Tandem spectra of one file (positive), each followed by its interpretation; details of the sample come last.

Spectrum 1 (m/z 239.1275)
peaks = [(93.0704,37,"C7H9+ (C6H10O4 lost)"),(95.0860,40,"C7H11+ (C6H8O4 lost)"),(105.0704,41,"C8H9+ (C5H10O4 lost)"),(107.0860,46,"C8H11+ (C5H8O4 lost)"),(119.0858,65,"C9H11+ (C4H8O4 lost)"),(133.1014,97),(137.0959,40,"C9H13O+ (C4H6O3 lost)"),(147.0807,41,"C10H11O+ (C3H8O3 lost)"),(147.1170,57,"C11H15+ (C2H4O4 lost)"),(161.0963,69,"C11H13O+ (C2H6O3 lost)"),(165.0910,52,"C10H13O2+ (C3H6O2 lost)"),(175.1119,65,"C12H15O+ (CH2O2 + H2O lost)"),(179.1068,89,"C11H15O2+ (C2H4O2 lost)"),(193.1220,73,"C12H17O2+ (CH2O2 lost)"),(203.1072,44,"C13H15O2+ (2 H2O lost)"),(221.1167,100,"C13H17O3+ (H2O lost)"),(221.1521,40),(239.1276,72,"precursor")]
Assignment: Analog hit: Methyl jasmonate | CCC=CCC1C(=O)CCC1CC(=O)OC | [M+H]+ | delta +13.9793 | +O -H2. Likely C13H18O4, observed as [M+H]+. Treat the relationship as a lead only. tR 829 s.

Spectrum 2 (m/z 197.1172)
peaks = [(81.0706,16,"C6H9+ (C5H8O3 lost)"),(93.0703,20,"C7H9+ (C4H8O3 lost)"),(95.0496,18,"C6H7O+ (C5H10O2 lost)"),(95.0860,24,"C7H11+ (C4H6O3 lost)"),(107.0860,41,"C8H11+ (C3H6O3 lost)"),(109.0653,25,"C7H9O+ (C4H8O2 lost)"),(109.1015,32,"C8H13+ (C3H4O3 lost)"),(119.0857,22,"C9H11+ (C2H6O3 lost)"),(123.0806,23,"C8H11O+ (C3H6O2 lost)"),(133.1012,47),(135.1170,31,"C10H15+ (CH2O3 lost)"),(137.0598,34,"C8H9O2+ (C3H8O lost)"),(137.0962,47,"C9H13O+ (C2H4O2 lost)"),(151.0755,22,"C9H11O2+ (C2H6O lost)"),(151.1117,36,"C10H15O+ (CH2O2 lost)"),(161.0962,34,"C11H13O+ (2 H2O lost)"),(179.1065,100,"C11H15O2+ (H2O lost)"),(197.1171,74,"precursor")]
Assignment: Level 3: C11H16O3 | [M+H]+ | Loliolide or isomer | C1C(O)CC(C)(C)C2=CC(=O)OC12C. Belongs to Organoheterocyclic compounds / Benzofurans. tR 831 s.

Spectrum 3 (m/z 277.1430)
peaks = [(157.1013,34,"C12H13+ (C4H8O4 lost)"),(159.1168,30,"C12H15+ (C4H6O4 lost)"),(161.0958,42,"C11H13O+ (C5H8O3 lost)"),(171.1167,41,"C13H15+ (C3H6O4 lost)"),(175.1119,33,"C12H15O+ (C4H6O3 lost)"),(189.0906,30,"C12H13O2+ (C4H8O2 lost)"),(189.1266,34,"C13H17O+ (C3H4O3 lost)"),(197.8911,35),(199.1118,32,"C14H15O+ (C2H6O3 lost)"),(203.1066,47,"C13H15O2+ (C3H6O2 lost)"),(217.1220,56,"C14H17O2+ (C2H4O2 lost)"),(231.1004,31),(231.1377,56,"C15H19O2+ (CH2O2 lost)"),(235.1698,36),(253.8801,54),(259.0948,28),(259.1326,68,"C16H19O3+ (H2O lost)"),(277.1450,100,"precursor")]
Assignment: The ion is C16H21O4+. tR 835 s.

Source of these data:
Source given for the study: environmental samples
Instrument: Q Exactive
Preparation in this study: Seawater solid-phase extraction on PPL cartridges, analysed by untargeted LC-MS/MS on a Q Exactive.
Material: coastal sea water DOM
Extract: PPL solid-phase extraction
Dataset: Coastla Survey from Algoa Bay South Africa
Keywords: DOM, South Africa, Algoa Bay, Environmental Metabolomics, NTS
